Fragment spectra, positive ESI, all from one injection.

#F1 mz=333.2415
Major, > 25 % | 81.0705 [C6H9+] 93.0704 [C7H9+] 95.0861 [C7H11+] 109.1015 [C8H13+] 121.0650 [C8H9O+] 333.2403 [C21H33O3+ (precursor)]
Minor, ≤ 25 % | 79.0548 [C6H7+] 83.0859 91.0547 [C7H7+] 95.0498 [C6H7O+] 97.0654 97.1018 105.0702 [C8H9+] 107.0495 [C7H7O+] 107.0860 [C8H11+] 109.0652 [C7H9O+] 117.0702 [C9H9+] 119.0858 [C9H11+] 121.1013 [C9H13+] 122.9785 123.0809 [C8H11O+] 123.1173 129.0699 [C10H9+] 131.0857 [C10H11+] 133.1015 [C10H13+] 135.0806 [C9H11O+] 135.1171 [C10H15+] 143.0854 [C11H11+] 145.1011 [C11H13+] 147.1165 [C11H15+] 149.0595 149.1328 [C11H17+] 159.1169 [C12H15+] 171.1171 [C13H15+] 292.1966 315.2317 [C21H31O2+]
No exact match. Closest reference: FA 18:4+1O, CCC=CCC1C(=O)C=CC1CCCCCCCC(=O)O ([M+H-H2O]+ 275.2006), shifted by +58.0419 (+C3H6O). That gives C21H33O3+. The formula is firmer than the structure. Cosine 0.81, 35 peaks. tR 726 s.

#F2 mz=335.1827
Major, > 25 % | 79.0549 [C6H7+] 81.0705 [C6H9+] 91.0547 [C7H7+] 93.0704 [C7H9+] 95.0860 [C7H11+] 98.9846 105.0703 [C8H9+] 107.0858 [C8H11+] 109.1015 [C8H13+] 119.0858 [C9H11+] 121.1015 [C9H13+] 123.0807 [C8H11O+] 131.0855 [C10H11+] 137.0959 [C9H13O+] 151.1118 [C10H15O+] 155.1067 [C9H15O2+] 299.1994 317.2099 335.1819 [C17H28NaO5+ (precursor)]
Minor, ≤ 25 % | 71.0499 [C4H7O+] 71.0863 [C5H11+] 81.0342 [C5H5O+] 85.0290 [C4H5O2+] 95.0498 [C6H7O+] 99.0807 [C6H11O+] 109.0650 [C7H9O+] 117.0702 [C9H9+] 133.1011 [C10H13+] 135.1169 [C10H15+] 143.0857 [C11H11+] 145.1012 [C11H13+] 147.0807 [C10H11O+] 159.1170 [C12H15+] 163.0744 173.0213 261.0368
C17H28NaO5+; most likely C17H28O5 as [M+Na]+. No structure assigned. Confidence 0.92. tR 680 s.

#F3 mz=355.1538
Major, > 25 % | 105.0703 [C8H9+]
Minor, ≤ 25 % | 79.0549 119.0494 [C8H7O+] 120.0528 339.1945
Ion formula probably C21H23O5+. Confidence 0.78. tR 663 s.

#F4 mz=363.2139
Major, > 25 % | 81.0705 [C6H9+] 93.0704 [C7H9+] 95.0861 [C7H11+] 105.0703 [C8H9+] 107.0859 [C8H11+] 109.1015 [C8H13+] 121.1016 [C9H13+] 210.0911 281.1271 323.1391 347.1396
Minor, ≤ 25 % | 79.0549 [C6H7+] 83.0861 [C6H11+] 91.0547 [C7H7+] 95.0499 [C6H7O+] 97.0657 [C6H9O+] 109.0653 [C7H9O+] 111.0811 [C7H11O+] 119.0495 [C8H7O+] 119.0858 [C9H11+] 123.0424 [C5H8NaO2+] 123.0807 [C8H11O+] 123.1177 [C9H15+] 127.0737 [C5H12NaO2+] 131.0858 [C10H11+] 133.1011 [C10H13+] 135.1169 [C10H15+] 147.1170 [C11H15+] 149.1331 [C11H17+] 151.1127 [C10H15O+] 170.0451 182.0973 236.0716 236.1080 252.1211 253.1340
Ion formula C19H32NaO5+; adduct and structure open. Another ion of the same compound would help confirm this. Confidence 0.90. tR 652 s.

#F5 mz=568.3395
Major, > 25 % | 86.0970 [C5H12N+] 104.1074 [C5H14NO+] 184.0734 [C5H15NO4P+]
Minor, ≤ 25 % | 71.0735 79.0548 81.0705 [C6H9+] 84.0815 87.1004 91.0544 95.0859 [C7H11+] 102.0917 [C5H12NO+] 105.1107 109.1017 123.1170 [C9H15+] 124.1205 125.0001 [C2H6O4P+] 127.0727 185.0769 311.2936 312.2979 368.3524 [C23H46NO2+] 369.3558 407.2264 408.2298 [C22H35NO4P+] 409.2407 421.2003 423.2137 435.2169 469.2591 481.2207 481.2684 509.2586 538.2363 541.2796 551.2618 551.3349
LPC 22:6, C30H50NO7P, [M+H]+; lysophosphatidylcholine by its class-specific fragments. Double-bond position and branching are not determined. tR 725 s.

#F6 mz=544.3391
Major, > 25 % | 86.0970 [C5H12N+] 104.1074 [C5H14NO+] 184.0735 [C5H15NO4P+]
Minor, ≤ 25 % | 71.0737 81.0705 87.1003 93.0703 98.9847 105.0701 105.1107 125.0001 [C2H6O4P+] 185.0771 527.3338
LPC 20:4, C28H50NO7P, [M+H]+; lysophosphatidylcholine by its class-specific fragments. tR 728 s.

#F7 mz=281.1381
Major, > 25 % | 107.0859 [C8H11+] 119.0494 [C8H7O+] 135.0805 [C9H11O+]
Minor, ≤ 25 % | 70.0375 71.0863 [C5H11+] 79.0547 [C6H7+] 81.0705 [C6H9+] 83.0498 [C5H7O+] 83.0862 [C6H11+] 85.0291 [C4H5O2+] 91.0549 [C7H7+] 93.0703 [C7H9+] 95.0860 [C7H11+] 97.0654 [C6H9O+] 105.0704 [C8H9+] 108.0893 109.0653 [C7H9O+] 109.0927 109.1016 [C8H13+] 111.0445 [C6H7O2+] 111.0807 [C7H11O+] 119.0855 [C9H11+] 121.1013 [C9H13+] 123.0807 [C8H11O+] 123.1170 [C9H15+] 133.1015 [C10H13+] 135.1169 [C10H15+] 136.0839 137.0864 139.1119 [C9H15O+] 145.1012 [C11H13+] 149.1322 [C11H17+] 155.0857 [C12H11+] 195.1384 [C12H19O2+] 227.1272 265.1783
Ion formula C15H21O5+; adduct and structure open. Confidence 0.99. tR 672 s.

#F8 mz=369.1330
Major, > 25 % | 105.0703 [C8H9+] 119.0494 [C8H7O+]
Minor, ≤ 25 % | 79.0548 [C6H7+] 81.0705 [C6H9+] 83.0498 [C5H7O+] 83.0861 91.0548 [C7H7+] 93.0704 95.0497 95.0860 [C7H11+] 97.0654 [C6H9O+] 107.0859 [C8H11+] 109.0651 [C7H9O+] 109.1017 [C8H13+] 111.0445 119.0858 121.1011 123.1173 135.1167 313.1191 334.2823
The ion is best explained as C21H21O6+. tR 701 s.

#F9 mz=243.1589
Major, > 25 % | 81.0705 [C6H9+] 83.0861 [C6H11+] 87.0809 [C5H11O+] 93.0704 [C7H9+] 95.0860 [C7H11+] 107.0855 [C8H11+] 109.1015 [C8H13+] 111.0807 [C7H11O+] 119.0860 [C9H11+] 121.1014 [C9H13+] 125.0963 [C8H13O+] 129.0911 [C7H13O2+] 167.1069 [C10H15O2+] 225.1492 [C13H21O3+] 243.1585 [C13H23O4+ (precursor)]
Minor, ≤ 25 % | 91.0551 [C7H7+] 95.0499 [C6H7O+] 97.0655 [C6H9O+] 105.0706 [C8H9+] 109.0655 [C7H9O+] 123.0811 [C8H11O+] 123.1174 [C9H15+] 133.1017 [C10H13+] 137.0970 [C9H13O+] 139.1124 [C9H15O+] 143.0862 [C11H11+] 145.1020 [C11H13+] 147.1176 [C11H15+] 161.1335 [C12H17+] 169.1022 173.0970 [C12H13O+] 183.1171 197.1330 201.1280 207.1391 [C13H19O2+] 225.1284
C13H23O4+; most likely C13H22O4 as [M+H]+. No structure assigned. Confidence 0.72. tR 626 s.

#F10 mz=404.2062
Major, > 25 % | 105.0702 [C8H9+] 121.0650 [C8H9O+]
Minor, ≤ 25 % | 83.0497 85.0290 93.0704 [C7H9+] 111.0444 119.0493 129.0547 [C6H9O3+] 147.0652 [C6H11O4+] 267.1225
C22H30NO6+; most likely C22H26O6 as [M+NH4]+. No structure assigned. Confidence 0.97. tR 639 s.
Possible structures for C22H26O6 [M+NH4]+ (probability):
  Cc1ccc(C2OC3COC(c4ccc(C)cc4)OC3C(C(O)CO)O2)cc1 0.47
  Cc1ccc(C2OCC(C(O)C(O)C3COC(c4ccc(C)cc4)O3)O2)cc1 0.09
  Cc1ccccc1C1OC2COC(c3ccccc3C)OC2C(C(O)CO)O1 0.04
  Cc1ccc(C2OCC(C3OC(c4ccc(C)cc4)OC3C(O)CO)O2)cc1 0.03
  none of these 0.37

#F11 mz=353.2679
Major, > 25 % | 83.0498 [C5H7O+] 119.0495 [C8H7O+] 128.0623 [C10H8+•] 143.0856 [C11H11+] 171.0806 [C12H11O+] 353.2662 [C21H37O4+ (precursor)]
Minor, ≤ 25 % | 79.0548 [C6H7+] 81.0342 [C5H5O+] 81.0705 [C6H9+] 83.0863 [C6H11+] 91.0547 [C7H7+] 93.0704 [C7H9+] 95.0861 [C7H11+] 97.0653 [C6H9O+] 99.0807 105.0702 [C8H9+] 107.0860 [C8H11+] 109.0652 109.1015 [C8H13+] 119.0859 [C9H11+] 121.0651 [C8H9O+] 121.1015 [C9H13+] 123.0807 [C8H11O+] 123.1171 [C9H15+] 131.0859 133.1014 [C10H13+] 135.1169 [C10H15+] 149.1326 [C11H17+] 215.0834 235.1249 253.1354 261.2220 [C18H29O+] 271.1462 308.1323 310.0297 338.0237
C21H37O4+; most likely C21H36O4 as [M+H]+. No structure assigned. Confidence 0.90. tR 695 s.

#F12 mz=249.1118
Major, > 25 % | 83.0497 [C5H7O+] 85.0289 [C4H5O2+] 105.0702 [C8H9+] 111.0444 [C6H7O2+] 119.0494 [C8H7O+] 121.0650 [C8H9O+] 129.0547 [C6H9O3+] 249.1120 [C14H17O4+ (precursor)]
Minor, ≤ 25 % | 71.0498 [C4H7O+] 73.0290 [C3H5O2+] 81.0341 81.0705 85.0653 [C5H9O+] 87.0446 [C4H7O2+] 91.0547 [C7H7+] 93.0704 [C7H9+] 95.0496 [C6H7O+] 99.0445 [C5H7O2+] 109.0651 113.0600 [C6H9O2+] 119.0857 [C9H11+] 131.0855 [C10H11+] 133.1013 142.0775 143.0855 [C11H11+] 145.1010 157.1013 [C12H13+] 159.0803 [C11H11O+] 185.0963
Ion formula C14H17O4+; adduct and structure open. Confidence 0.99. tR 640 s.

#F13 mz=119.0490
Major, > 25 % | 91.0548 [C7H7+] 109.0652 119.0494 [C8H7O+ (precursor)]
Minor, ≤ 25 % | 95.0497 96.0530
Ion formula C8H7O+; adduct and structure open. Confidence 1.00. tR 641 s.

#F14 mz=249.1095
Major, > 25 % | 79.0549 [C6H7+] 81.0705 [C6H9+] 93.0704 [C7H9+] 95.0860 [C7H11+] 97.0653 [C6H9O+] 107.0859 [C8H11+] 109.1015 [C8H13+] 119.0494 [C8H7O+] 121.1014 [C9H13+] 123.1171 [C9H15+] 135.1169 [C10H15+] 181.0647 191.1794 233.1899
Minor, ≤ 25 % | 71.0499 [C4H7O+] 83.0861 [C6H11+] 91.0547 [C7H7+] 97.1016 [C7H13+] 105.0703 [C8H9+] 109.0652 [C7H9O+] 111.0807 [C7H11O+] 115.0757 [C6H11O2+] 119.0857 [C9H11+] 123.0807 [C8H11O+] 125.0963 [C8H13O+] 131.0855 [C10H11+] 133.1013 [C10H13+] 135.0807 [C9H11O+] 137.0962 [C9H13O+] 145.1012 [C11H13+] 149.0963 [C10H13O+] 149.1325 159.1169 172.0882 [C12H12O+•] 175.1481 215.1794
C12H18NaO4+; most likely C12H18O4 as [M+Na]+. No structure assigned. Confidence 0.93. tR 681 s.

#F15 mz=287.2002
Major, > 25 % | 79.0548 [C6H7+] 81.0705 [C6H9+] 83.0860 [C6H11+] 85.0654 [C5H9O+] 91.0548 [C7H7+] 93.0704 [C7H9+] 95.0496 [C6H7O+] 95.0861 [C7H11+] 105.0705 [C8H9+] 107.0861 [C8H11+] 109.1016 [C8H13+] 117.0701 [C9H9+] 119.0858 [C9H11+] 121.1013 [C9H13+] 123.1169 [C9H15+] 131.0860 [C10H11+] 133.1012 [C10H13+] 135.1167 [C10H15+] 145.1014 [C11H13+] 147.1169 [C11H15+] 149.1325 [C11H17+] 157.1010 [C12H13+] 159.1170 [C12H15+] 161.1319 [C12H17+] 173.1325 [C13H17+] 175.1478 [C13H19+] 187.1122 [C13H15O+] 189.0913 [C12H13O2+] 243.1736 271.1710 271.2016
Minor, ≤ 25 % | 121.0648 [C8H9O+] 123.0441 [C7H7O2+] 135.0806 [C9H11O+] 169.1010 [C13H13+] 253.1580
Ion formula C19H27O2+; adduct and structure open. Confidence 0.98. tR 718 s.

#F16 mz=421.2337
Major, > 25 % | 421.2340 [C18H39NaO7P+ (precursor)]
Minor, ≤ 25 % | 81.0707 [C6H9+] 83.0607 95.0863 [C7H11+] 98.9845 107.0858 [C8H11+] 109.0262 109.1015 [C8H13+] 134.0701 141.0884 [C6H14NaO2+] 146.9817 [C2H5NaO4P+] 155.0104 177.0886 183.0418 203.0444 [C6H13NaO4P+] 221.0548 [C6H15NaO5P+] 261.1468 263.1978 267.1354 [C11H24O5P+] 311.1610 321.1436 [C12H27NaO6P+] 329.1721 [C13H30O7P+] 363.1936 389.1370 393.2415
C18H39NaO7P+; most likely C18H39O7P as [M+Na]+. No structure assigned. Likely class: Organic phosphoric acids and derivatives. Confidence 0.95. tR 738 s.
Possible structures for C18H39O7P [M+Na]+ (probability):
  Tri(butoxyethyl)phosphate, CCCCOCCOP(=O)(OCCOCCCC)OCCOCCCC 0.16
  none of these 0.84

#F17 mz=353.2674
Major, > 25 % | 81.0705 [C6H9+] 95.0860 [C7H11+] 109.1016 [C8H13+] 353.2667 [C21H37O4+ (precursor)]
Minor, ≤ 25 % | 71.0862 [C5H11+] 79.0547 [C6H7+] 83.0861 [C6H11+] 85.1019 [C6H13+] 91.0546 [C7H7+] 93.0704 [C7H9+] 97.0654 [C6H9O+] 97.1018 [C7H13+] 105.0702 [C8H9+] 107.0859 [C8H11+] 111.0807 [C7H11O+] 119.0494 119.0858 [C9H11+] 121.0651 121.1013 [C9H13+] 123.0807 [C8H11O+] 123.1170 [C9H15+] 125.0963 [C8H13O+] 131.0858 [C10H11+] 133.1013 [C10H13+] 135.1169 [C10H15+] 137.0964 [C9H13O+] 137.1323 [C10H17+] 147.0803 [C10H11O+] 149.1326 [C11H17+] 169.1590 183.1380 251.2370 261.2209 317.2478 [C21H33O2+] 335.2577 336.2979
Level 3: related to FA 18:2;O, with +C3H4O (+56.0262 Da). Likely C21H36O4, observed as [M+H]+. The link is tentative. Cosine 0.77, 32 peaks. tR 741 s.

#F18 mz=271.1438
Major, > 25 % | 226.1226 [C15H16NO+] 228.1255 [C14H16N2O+•] 243.1491 [C15H19N2O+] 271.1440 [C16H19N2O2+ (precursor)]
Minor, ≤ 25 % | 72.0451 95.0860 [C7H11+] 96.0812 [C6H10N+] 108.0811 [C7H10N+] 109.1014 [C8H13+] 130.0653 [C9H8N+] 134.0601 136.0755 157.1011 [C12H13+] 169.0880 172.0758 [C11H10NO+] 174.0913 [C11H12NO+] 181.1009 [C14H13+] 183.1039 183.1171 186.1144 196.0756 [C13H10NO+] 197.0834 [C13H11NO+•] 198.0920 [C13H12NO+] 198.1277 [C14H16N+] 199.0865 [C12H11N2O+] 211.0990 [C14H13NO+•] 213.1024 [C13H13N2O+] 213.1265 214.1096 215.1545 [C14H19N2+] 227.1178 [C14H15N2O+] 242.1046 253.1341 [C16H17N2O+] 254.1171 255.1126 [C15H15N2O2+] 256.1205 [C15H16N2O2+•]
Ion formula C16H19N2O2+; adduct and structure open. Confidence 0.93. tR 674 s.

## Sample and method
Source given for the study: Streptomyces
MS platform: Q Exactive
Extract: methanol
Data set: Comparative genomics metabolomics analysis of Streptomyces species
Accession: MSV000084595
